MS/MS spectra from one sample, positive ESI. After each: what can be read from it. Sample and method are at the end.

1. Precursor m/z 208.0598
strong (>30%): 162.054 [C9H8NO2+ loss of CH2O2]
medium (5-30%): 116.049 [C8H6N+ loss of C2H4O4] 134.059 [C8H8NO+ loss of C2H2O3] 144.044 [C9H6NO+ loss of CH2O2 + H2O] 148.039 [C8H6NO2+ loss of C2H4O2] 163.058
Likely formula C10H9NO4 ([M+H]+, ion C10H10NO4+). Likely class: Indoles and derivatives. (p = 1.00). Observed at 214 s.
Candidates for C10H9NO4 [M+H]+, with the chance of each: 2-(7-hydroxy-2-oxo-1,3-dihydroindol-3-yl)acetic acid, O=C(O)CC1C(=O)Nc2c(O)cccc21: 0.14 | 2-(6-hydroxy-2-oxo-1,3-dihydroindol-3-yl)acetic acid, O=C(O)CC1C(=O)Nc2cc(O)ccc21: 0.05 | 2-(5-hydroxy-2-oxo-1,3-dihydroindol-3-yl)acetic acid, O=C(O)CC1C(=O)Nc2ccc(O)cc21 (in silico): 0.03 | not listed: 0.78

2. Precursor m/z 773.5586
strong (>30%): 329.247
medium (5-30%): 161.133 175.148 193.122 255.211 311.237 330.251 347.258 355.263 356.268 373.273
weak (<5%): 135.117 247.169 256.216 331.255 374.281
No annotation. Observed at 335 s.

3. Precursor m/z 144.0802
strong (>30%): 91.054 [C7H7+ loss of C3H3N] 115.053 [C9H7+ loss of CH3N] 117.057 [C8H7N+•] 144.079 [C10H10N+ precursor]
medium (5-30%): 89.038 [C7H5+ loss of C3H5N] 90.048 105.045 116.060 118.065 [C8H8N+ loss of C2H2] 127.054 [C10H7+ loss of NH3] 128.049 [C9H6N+ loss of CH4] 129.051 142.065
Composition C10H10N+; not identified further. Likely class: Indoles and derivatives. (p = 1.00). Observed at 196 s.

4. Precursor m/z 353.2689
strong (>30%): 93.069 [C7H9+] 95.086 [C7H11+] 107.085 [C8H11+] 109.101 [C8H13+] 119.085 [C9H11+] 121.101 [C9H13+] 133.101 [C10H13+] 135.117 [C10H15+] 147.116 [C11H15+] 149.132 [C11H17+] 159.117 [C12H15+ loss of C9H22O4] 161.133 [C12H17+ loss of C9H20O4] 163.147 [C12H19+ loss of C9H18O4] 175.148 [C13H19+ loss of C8H18O4] 177.163 [C13H21+ loss of C8H16O4] 231.211 [C17H27+ loss of C4H10O4] 257.226 [C19H29+ loss of C2H8O4] 317.248 [C21H33O2+ loss of 2 H2O]
Likely formula C21H36O4 ([M+H]+, ion C21H37O4+). (p = 0.85). Observed at 353 s.

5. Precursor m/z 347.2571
strong (>30%): 107.085 [C8H11+] 121.101 [C9H13+] 145.101 [C11H13+] 147.116 [C11H15+] 161.132 [C12H17+ loss of C10H18O3] 173.132 [C13H17+ loss of C9H18O3] 255.210 [C19H27+ loss of C3H8O3] 329.245 [C22H33O2+ loss of H2O]
medium (5-30%): 105.069 [C8H9+] 119.084 [C9H11+] 133.101 [C10H13+] 135.116 [C10H15+] 149.133 [C11H17+ loss of C11H18O3] 159.117 [C12H15+ loss of C10H20O3] 163.148 [C12H19+ loss of C10H16O3] 175.148 [C13H19+ loss of C9H16O3] 187.148 [C14H19+ loss of C8H16O3] 193.122 [C12H17O2+ loss of C10H18O]
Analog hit: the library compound | CC(C(O)CC(=O)O)C1CCC2C3C(O)CC4CC(O)CCC4(C)C3CCC12C | [M+H-2H2O]+ | delta -26.0157 | -C2H2. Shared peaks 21, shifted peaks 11. That gives C22H35O3+. Treat the relationship as a lead only. Observed at 337 s.

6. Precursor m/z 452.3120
strong (>30%): 110.071 [C5H8N3+] 156.076 [C6H10N3O2+] 452.311 [C24H42N3O5+ precursor]
medium (5-30%): 95.059 [C5H7N2+] 406.307 [C23H40N3O3+ loss of CH2O2] 407.308 450.297
weak (<5%): 83.060 [C4H7N2+] 107.087 111.072 112.087 [C5H10N3+] 140.072 145.104 157.081 161.133 404.290 408.316 432.354
Level 3: related to *NC(Cc1ncc[nH]1)C(=O)O with * = one 18:2 acyl chain, with +H2O2 (+34.0055 Da). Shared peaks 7, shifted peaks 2. So [M+H]+ of C24H41N3O5. The link is tentative. Observed at 304 s.

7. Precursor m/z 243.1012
strong (>30%): 105.070 [C8H9+ loss of C7H6O3] 107.049 [C7H7O+ hydroxybenzyl] 123.044 [C7H7O2+ loss of C8H8O] 133.064 [C9H9O+ loss of C6H6O2]
medium (5-30%): 79.054 [C6H7+ loss of C9H8O3] 91.055 93.070 95.049 [C6H7O+ from *c1ccc(O)cc1] 103.055 [C8H7+ loss of C7H8O3] 105.033 105.047 134.067 149.060 [C9H9O2+ from *C1COc2cc(O)ccc2C1]
weak (<5%): 121.065 124.049
[M+H]+ of Equol (C15H14O3); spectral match. Oc1ccc(C2COc3cc(O)ccc3C2)cc1. Belongs to Isoflavonoids. Observed at 312 s.

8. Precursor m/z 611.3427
strong (>30%): 468.251 [C31H34NO3+ loss of C2H13N3O4] 469.251 593.335 [C33H45N4O6+ loss of H2O]
medium (5-30%): 86.095 [C5H12N+] 120.080 [C8H10N+] 180.102 [C10H14NO2+] 301.156 343.163 [C19H23N2O4+] 344.172 [C19H24N2O4+•] 345.189 [C17H29O7+] 466.232 [C26H32N3O5+ loss of C7H15NO2] 468.207 486.264 [C31H36NO4+ loss of C2H11N3O3] 487.260 [C30H35N2O4+ loss of C3H12N2O3] 594.337 595.340 609.315 611.346 [C33H47N4O7+ precursor]
Likely formula C33H46N4O7 ([M+H]+, ion C33H47N4O7+). Likely class: Tetrapyrroles and derivatives. (p = 0.96). Observed at 287 s.
Candidates for C33H46N4O7 [M+H]+, with the chance of each: CCC1C(C=C2NC(Cc3[nH]c(CC4NC(=O)C(C(C)O)=C4C)c(C)c3CCC(=O)O)=C(CCC(=O)O)C2C)NC(=O)C1C: 0.06 | CC=C1C(O)NC(Cc2[nH]c(C=c3[nH]c(=C(O)C4NC(=O)C(C)C4CC)c(C)c3CCC(=O)O)c(CCC(=O)O)c2C)C1C: 0.06 | not listed: 0.88

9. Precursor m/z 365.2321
strong (>30%): 311.200 [C21H27O2+ loss of 3 H2O]
medium (5-30%): 107.086 131.085 [C10H11+] 133.101 [C10H13+] 143.086 [C11H11+] 145.101 [C11H13+] 147.117 [C11H15+] 157.101 [C12H13+] 159.116 [C12H15+] 169.100 [C13H13+ loss of C8H20O5] 239.179 [C18H23+ loss of C3H10O5] 251.179 [C19H23+ loss of C2H10O5] 265.196 [C20H25+ loss of CH8O5] 283.205 [C20H27O+ loss of CH6O4] 293.190 [C21H25O+ loss of H8O4] 299.201 312.205 329.211 [C21H29O3+ loss of 2 H2O]
Level 3: related to the [M+H-H2O]+ ion of 1beta-Hydroxycholic acid, CC(CCC(=O)O)C1CCC2C3C(O)CC4CC(O)CC(O)C4(C)C3CC(O)C12C, with -C3H6 (-42.0470 Da). (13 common, 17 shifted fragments) That gives C21H33O5+. The link is tentative. Observed at 253 s.

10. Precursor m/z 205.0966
strong (>30%): 118.065 [C8H8N+ from *c1c[nH]c2ccccc12] 143.072 [C10H9N+•] 144.081 [C10H10N+ loss of CH3NO2] 146.060 [C9H8NO+ loss of C2H5NO]
medium (5-30%): 91.053 [C7H7+ loss of C4H6N2O2] 115.054 [C9H7+ loss of C2H6N2O2] 117.058 130.064 [C9H8N+ indolylmethyl (quinolinium)] 132.081 [C9H10N+ from *Cc1c[nH]c2ccccc12] 142.064 147.065 159.092 [C10H11N2+ tryptophan immonium] 170.057 188.068
weak (<5%): 155.061
[M+H]+ of Tryptophan (C11H12N2O2); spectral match. NC(Cc1c[nH]c2ccccc12)C(=O)O. Belongs to Organoheterocyclic compounds / Indoles and derivatives. Observed at 178 s.

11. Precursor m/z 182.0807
strong (>30%): 91.054 [C7H7+ benzyl/tropylium] 95.049 [C6H7O+ from *c1ccc(O)cc1] 119.048 123.043 [C7H7O2+ loss of C2H5NO] 136.076 [C8H10NO+ tyrosine immonium]
medium (5-30%): 77.038 [C6H5+ phenyl] 92.053 96.047 105.044 107.049 [C7H7O+ hydroxybenzyl] 109.065 [C7H9O+ from *Cc1ccc(O)cc1] 113.964 118.064 [C8H8N+ loss of CH2O2 + H2O] 131.975 147.043 [C9H7O2+ loss of H2O + NH3]
weak (<5%): 87.045 97.968 137.079
Tyrosine, C9H11NO3, [M+H]+, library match (level 2). SMILES NC(Cc1ccc(O)cc1)C(=O)O. Compound class: Organic acids and derivatives > Carboxylic acids and derivatives. Observed at 24 s.

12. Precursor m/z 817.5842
strong (>30%): 355.264 [C24H35O2+] 356.267 373.274 [C24H37O3+]
medium (5-30%): 129.102 159.119 173.132 [C13H17+] 335.236 [C24H31O+] 337.250 [C24H33O+] 338.254 343.267 353.248 [C24H33O2+] 354.249 357.270 371.258 [C24H35O3+] 374.278 389.264 391.286 407.279 [C24H39O5+]
Composition C48H81O10+; not identified further. Likely class: Steroids and steroid derivatives. (p = 1.00). Observed at 344 s.
Candidates for C24H40O5 [2M+H]+, with the chance of each: Muricholic acid, CC(CCC(=O)O)C1CCC2C3C(O)C(O)C4CC(O)CCC4(C)C3CCC12C: 0.30 | CC(CCC(=O)O)C1CCC2C3C(O)CC4CC(O)CCC4(C)C3C(O)CC12C: 0.07 | not listed: 0.63

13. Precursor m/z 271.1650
strong (>30%): 271.165 [C13H23N2O4+ precursor]
medium (5-30%): 94.065 [C6H8N+ loss of C7H15NO4] 136.074 [C8H10NO+ loss of C5H13NO3] 154.087 [C8H12NO2+ loss of C5H11NO2] 171.112 [C8H15N2O2+ loss of C5H8O2] 269.150
weak (<5%): 84.081 [C5H10N+ loss of C8H13NO4] 91.054 [C7H7+ loss of C6H16N2O4] 96.042 98.097 100.075 [C5H10NO+ loss of C8H13NO3] 101.059 [C5H9O2+ loss of C8H14N2O2] 108.080 [C7H10N+ loss of C6H13NO4] 126.091 [C7H12NO+ loss of C6H11NO3] 138.090 [C8H12NO+ loss of C5H11NO3] 144.102 [C7H14NO2+ loss of C6H9NO2] 152.071 [C8H10NO2+ loss of C5H13NO2] 253.154 [C13H21N2O3+ loss of H2O]
Likely formula C13H22N2O4 ([M+H]+, ion C13H23N2O4+). (p = 0.78). Observed at 212 s.
Candidates for C13H22N2O4 [M+H]+, with the chance of each: O=C(O)CCCCN=CCC=NCCCCC(=O)O (in silico): 0.10 | not listed: 0.90

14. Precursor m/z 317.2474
strong (>30%): 149.132 [C11H17+ loss of C10H16O2] 317.248 [C21H33O2+ precursor]
medium (5-30%): 93.069 [C7H9+] 95.085 [C7H11+] 105.069 [C8H9+] 107.086 [C8H11+] 121.100 [C9H13+ loss of C12H20O2] 133.100 [C10H13+ loss of C11H20O2] 135.116 [C10H15+ loss of C11H18O2] 145.101 [C11H13+ loss of C10H20O2] 147.116 [C11H15+ loss of C10H18O2] 159.117 [C12H15+ loss of C9H18O2] 161.132 [C12H17+ loss of C9H16O2] 173.133 175.147 [C13H19+ loss of C8H14O2] 199.147 [C15H19+ loss of C6H14O2] 281.226 [C21H29+ loss of 2 H2O] 299.236 [C21H31O+ loss of H2O]
Likely formula C21H32O2 ([M+H]+, ion C21H33O2+). Likely class: Steroids and steroid derivatives. (p = 0.93). Observed at 363 s.
Candidates for C21H32O2 [M+H]+, with the chance of each: CC(=O)C1=CCC2C3CCC4CC(O)CCC4(C)C3CCC12C: 0.30 | CC(=O)C1CC(=O)C2C3CCC4CCCCC4(C)C3CCC12C: 0.04 | not listed: 0.66

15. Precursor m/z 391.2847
strong (>30%): 133.101 [C10H13+] 159.117 [C12H15+] 337.252 [C24H33O+ loss of 3 H2O] 355.264 [C24H35O2+ loss of 2 H2O]
medium (5-30%): 105.070 [C8H9+] 107.084 [C8H11+] 119.085 [C9H11+] 121.101 [C9H13+] 135.116 [C10H15+] 145.101 [C11H13+] 147.115 [C11H15+] 161.132 [C12H17+] 173.132 [C13H17+] 195.139 [C12H19O2+ loss of C12H20O2] 199.148 [C15H19+ loss of C9H20O4] 213.165 [C16H21+ loss of C8H18O4] 356.267 373.274 [C24H37O3+ loss of H2O]
Likely formula C24H38O4 ([M+H]+, ion C24H39O4+). Likely class: Steroids and steroid derivatives. (p = 0.81). Observed at 340 s.
Candidates, with the chance of each: CC(CCC(=O)O)C1CCC2C3CC(=O)C4CC(O)CCC4(C)C3CCC12C as [M+H]+: 0.16 | 3beta,7beta-Dihydroxychol-5-en-24-oic Acid, CC(CCC(=O)O)C1CCC2C3C(O)C=C4CC(O)CCC4(C)C3CCC12C as [M+H]+: 0.06 | Muricholic acid, CC(CCC(=O)O)C1CCC2C3C(O)C(O)C4CC(O)CCC4(C)C3CCC12C as [M+H-H2O]+: 0.04 | 12alpha-hydroxy-3-oxo-5beta-cholan-24-oate, CC(CCC(=O)O)C1CCC2C3CCC4CC(=O)CCC4(C)C3CC(O)C12C as [M+H]+: 0.04 | not listed: 0.70

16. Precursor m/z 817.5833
strong (>30%): 355.263 [C24H35O2+] 373.274 [C24H37O3+]
medium (5-30%): 159.117 [C12H15+] 337.253 [C24H33O+] 356.266 374.278
weak (<5%): 338.257 357.268 371.258 391.284
Composition C48H81O10+; not identified further. Likely class: Steroids and steroid derivatives. (p = 1.00). Observed at 332 s.
Candidates for C24H40O5 [2M+H]+, with the chance of each: cholic acid, CC(CCC(=O)O)C1CCC2C3C(O)CC4CC(O)CCC4(C)C3CC(O)C12C: 0.30 | not listed: 0.70

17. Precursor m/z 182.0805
strong (>30%): 91.054 [C7H7+ benzyl/tropylium] 95.049 [C6H7O+ from *c1ccc(O)cc1] 119.049 [C8H7O+ loss of CH5NO2] 123.044 [C7H7O2+ loss of C2H5NO] 136.076 [C8H10NO+ tyrosine immonium]
medium (5-30%): 77.037 92.058 96.044 97.968 103.055 [C8H7+ loss of CH5NO3] 105.045 107.049 [C7H7O+ hydroxybenzyl] 109.064 [C7H9O+ from *Cc1ccc(O)cc1] 113.962 118.066 [C8H8N+ loss of CH2O2 + H2O] 137.080 147.043 [C9H7O2+ loss of H2O + NH3]
weak (<5%): 120.051
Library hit: Tyrosine; C9H11NO3; [M+H]+; NC(Cc1ccc(O)cc1)C(=O)O. Class: Carboxylic acids and derivatives. Observed at 25 s.

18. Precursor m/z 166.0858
strong (>30%): 103.054 [C8H7+ loss of CH5NO2] 120.080 [C8H10N+ phenylalanine immonium]
medium (5-30%): 79.054 [C6H7+ from *c1ccccc1] 84.959 91.055 [C7H7+ benzyl/tropylium] 93.070 [C7H9+ from *Cc1ccccc1] 105.045 121.084
weak (<5%): 77.039 95.052 104.057 107.048 119.074
[M+H]+, C9H11NO2, NC(Cc1ccccc1)C(=O)O, Phenylalanine [level 2] A positional isomer or stereoisomer could give the same spectrum. (Carboxylic acids and derivatives). Observed at 66 s.

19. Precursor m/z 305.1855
strong (>30%): 180.102 [C10H14NO2+ loss of C7H11NO]
medium (5-30%): 95.085 [C7H11+] 108.081 [C7H10N+ loss of C10H15NO3] 120.080 [C8H10N+ loss of C9H15NO3] 124.075 [C7H10NO+ loss of C10H15NO2] 138.091 [C8H12NO+ loss of C9H13NO2] 162.091 [C10H12NO+ loss of C7H13NO2] 166.087 [C9H12NO2+ loss of C8H13NO] 167.095 181.105 245.164 [C15H21N2O+ loss of C2H4O2]
weak (<5%): 110.096 121.087 217.172 246.166
Composition C17H25N2O3+; not identified further. (p = 0.98). Observed at 274 s.

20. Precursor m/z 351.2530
strong (>30%): 95.085 [C7H11+] 107.085 [C8H11+] 109.100 [C8H13+] 119.085 [C9H11+] 121.101 [C9H13+] 133.100 [C10H13+] 135.116 [C10H15+] 147.116 [C11H15+] 149.132 [C11H17+] 159.117 [C12H15+ loss of C9H20O4] 161.132 [C12H17+ loss of C9H18O4] 173.131 [C13H17+ loss of C8H18O4] 175.148 [C13H19+ loss of C8H16O4] 187.148 [C14H19+ loss of C7H16O4] 255.209 [C19H27+ loss of C2H8O4] 273.221 [C19H29O+ loss of C2H6O3] 297.221 [C21H29O+ loss of 3 H2O] 315.232 [C21H31O2+ loss of 2 H2O]
Likely formula C21H34O4 ([M+H]+, ion C21H35O4+). (p = 0.87). Observed at 362 s.

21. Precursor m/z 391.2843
strong (>30%): 159.116 [C12H15+] 213.163 [C16H21+ loss of C8H18O4] 254.203 [C19H26+•] 255.210 [C19H27+ loss of C5H12O4] 355.263 [C24H35O2+ loss of 2 H2O]
medium (5-30%): 105.071 107.085 [C8H11+] 119.084 [C9H11+] 133.101 [C10H13+] 135.117 [C10H15+] 145.102 147.117 [C11H15+] 161.132 [C12H17+] 173.133 [C13H17+] 185.133 [C14H17+] 239.179 337.255 356.268
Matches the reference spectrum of cholic acid. Formula C24H40O5, ion [M+H-H2O]+, structure CC(CCC(=O)O)C1CCC2C3C(O)CC4CC(O)CCC4(C)C3CC(O)C12C. The isomer 3a,4b,7a-trihydroxy-5b-cholanoic acid (CC(CCC(=O)O)C1CCC2C3C(O)CC4C(O)C(O)CCC4(C)C3CCC12C) fits about as well. Compound class: Lipids and lipid-like molecules / Steroids and steroid derivatives. Observed at 329 s.

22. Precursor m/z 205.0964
strong (>30%): 118.065 [C8H8N+ from *c1c[nH]c2ccccc12] 143.072 [C10H9N+•] 144.079 146.060 [C9H8NO+ loss of C2H5NO]
medium (5-30%): 115.053 [C9H7+ loss of C2H6N2O2] 116.060 117.058 [C8H7N+•] 130.066 [C9H8N+ indolylmethyl (quinolinium)] 132.080 [C9H10N+ from *Cc1c[nH]c2ccccc12] 142.066 [C10H8N+ loss of CH5NO2] 147.063 159.091 [C10H11N2+ tryptophan immonium] 170.059 [C11H8NO+ loss of H2O + NH3] 188.069
weak (<5%): 91.055 119.068 145.086 160.077
Neutral formula C11H12N2O2 ([M+H]+); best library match Tryptophan, SMILES NC(Cc1c[nH]c2ccccc12)C(=O)O. (Organoheterocyclic compounds / Indoles and derivatives). Observed at 179 s.

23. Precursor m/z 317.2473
strong (>30%): 149.132 [C11H17+ loss of C10H16O2] 317.247 [C21H33O2+ precursor]
medium (5-30%): 95.085 [C7H11+] 107.086 [C8H11+] 119.085 [C9H11+ loss of C12H22O2] 133.100 [C10H13+ loss of C11H20O2] 135.117 [C10H15+ loss of C11H18O2] 145.101 [C11H13+ loss of C10H20O2] 147.116 [C11H15+ loss of C10H18O2] 151.111 [C10H15O+ loss of C11H18O] 159.117 [C12H15+ loss of C9H18O2] 161.132 [C12H17+ loss of C9H16O2] 173.131 [C13H17+ loss of C8H16O2] 175.146 180.103 187.147 [C14H19+ loss of C7H14O2] 281.227 [C21H29+ loss of 2 H2O] 299.238
Likely formula C21H32O2 ([M+H]+, ion C21H33O2+). Likely class: Steroids and steroid derivatives. (p = 0.92). Observed at 365 s.
Candidates for C21H32O2 [M+H]+, with the chance of each: CC(=O)C1=CCC2C3CCC4CC(O)CCC4(C)C3CCC12C: 0.30 | CC(=O)C1CC(=O)C2C3CCC4CCCCC4(C)C3CCC12C: 0.04 | not listed: 0.66

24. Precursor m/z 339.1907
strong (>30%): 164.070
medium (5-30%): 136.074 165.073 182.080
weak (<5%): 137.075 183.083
Unknown. Observed at 274 s.

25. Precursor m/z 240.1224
strong (>30%): 125.047 [C6H7NO2+•] 134.095 [C9H12N+ loss of C3H6O4] 140.070 [C7H10NO2+ loss of C5H8O2] 240.122 [C12H18NO4+ precursor]
medium (5-30%): 82.065 [C5H8N+ loss of C7H10O4] 83.052 84.081 [C5H10N+ loss of C7H8O4] 101.061 107.049 [C7H7O+ loss of C5H11NO3] 120.080 [C8H10N+ loss of C4H8O4] 130.066 130.086 [C6H12NO2+ loss of C6H6O2] 135.102 [C6H15O3+ loss of C6H3NO] 159.090 162.088
Likely formula C12H17NO4 ([M+H]+, ion C12H18NO4+). (p = 0.93). Observed at 209 s.

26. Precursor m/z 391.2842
strong (>30%): 147.117 [C11H15+] 159.117 [C12H15+] 161.132 [C12H17+] 337.252 [C24H33O+ loss of 3 H2O] 355.263 [C24H35O2+ loss of 2 H2O]
medium (5-30%): 119.085 [C9H11+] 121.101 [C9H13+] 131.085 [C10H11+] 133.101 [C10H13+] 135.117 [C10H15+] 145.100 [C11H13+] 149.132 [C11H17+] 173.132 [C13H17+] 185.132 [C14H17+] 199.147 [C15H19+ loss of C9H20O4] 213.163 [C16H21+ loss of C8H18O4] 255.208 356.267
Likely formula C24H38O4 ([M+H]+, ion C24H39O4+). Likely class: Steroids and steroid derivatives. (p = 0.81). Observed at 332 s.
Candidates, with the chance of each: CC(CCC(=O)O)C1CCC2C3CC(=O)C4CC(O)CCC4(C)C3CCC12C as [M+H]+: 0.16 | 3beta,7beta-Dihydroxychol-5-en-24-oic Acid, CC(CCC(=O)O)C1CCC2C3C(O)C=C4CC(O)CCC4(C)C3CCC12C as [M+H]+: 0.06 | Muricholic acid, CC(CCC(=O)O)C1CCC2C3C(O)C(O)C4CC(O)CCC4(C)C3CCC12C as [M+H-H2O]+: 0.04 | 12alpha-hydroxy-3-oxo-5beta-cholan-24-oate, CC(CCC(=O)O)C1CCC2C3CCC4CC(=O)CCC4(C)C3CC(O)C12C as [M+H]+: 0.04 | not listed: 0.70

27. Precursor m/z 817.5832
strong (>30%): 355.263 [C24H35O2+] 373.274 [C24H37O3+]
medium (5-30%): 337.252 [C24H33O+] 356.267 374.278
weak (<5%): 159.117 161.132 357.270 391.285
Composition C48H81O10+; not identified further. Likely class: Steroids and steroid derivatives. (p = 1.00). Observed at 328 s.
Candidates for C24H40O5 [2M+H]+, with the chance of each: cholic acid, CC(CCC(=O)O)C1CCC2C3C(O)CC4CC(O)CCC4(C)C3CC(O)C12C: 0.30 | not listed: 0.70

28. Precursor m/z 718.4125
strong (>30%): 185.090 [C6H11N5O2+•] 280.165 [C14H22N3O3+] 298.177 472.278
medium (5-30%): 120.080 [C8H10N+] 157.095 167.082 [C8H11N2O2+] 219.150 247.143 [C14H19N2O2+] 299.177 369.248 397.244 473.281 516.319 526.301 544.315 643.385 718.420 [C35H56N7O9+ precursor]
Likely formula C35H55N7O9 ([M+H]+, ion C35H56N7O9+). Likely class: Polypeptides. (p = 0.95). Observed at 268 s.
Candidates for C35H55N7O9 [M+H]+, with the chance of each: CC(C)CC(NC(=O)C(CO)NC(=O)C1CCCN1C(=O)C(Cc1ccccc1)NC(=O)C(N)C(C)C)C(=O)NC(C(=O)NCC(=O)O)C(C)C (in silico): 0.14 | not listed: 0.86

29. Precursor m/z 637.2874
strong (>30%): 311.139 [C18H19N2O3+] 452.219
medium (5-30%): 140.070 [C7H10NO2+] 166.086 [C9H12NO2+] 287.140 307.164 [C16H23N2O4+] 312.142 313.120 313.153 [C18H21N2O3+] 337.118 [C19H17N2O4+] 338.123 [C16H20NO7+] 339.134 [C19H19N2O4+] 453.222 454.223 478.198 479.201 619.277 [C33H39N4O8+ loss of H2O] 620.281
Likely formula C33H40N4O9 ([M+H]+, ion C33H41N4O9+). (p = 0.94). Observed at 258 s.
Candidates for C33H40N4O9 [M+H]+, with the chance of each: CC1=C(CCC(=O)O)C(=Cc2[nH]c(CC3NC(=O)C(C(O)CO)=C3C)c(C)c2CCC(=O)O)N=C1C=C1NC(=O)C(C)=C1CCO (in silico): 0.06 | Cc1c(C=O)[nH]c(Cc2[nH]c3c(c2C)C(=O)C(C(=O)O)C3c2[nH]c(CC3NC(=O)C(CO)C3C)c(C)c2CCC(=O)O)c1CCO (in silico): 0.04 | not listed: 0.90

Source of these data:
Species: Rattus norvegicus
Acquired on: impact
Sample metadata: material: cecal content; method: C18 reversed-phase UHPLC, positive mode, Bruker maXis Impact
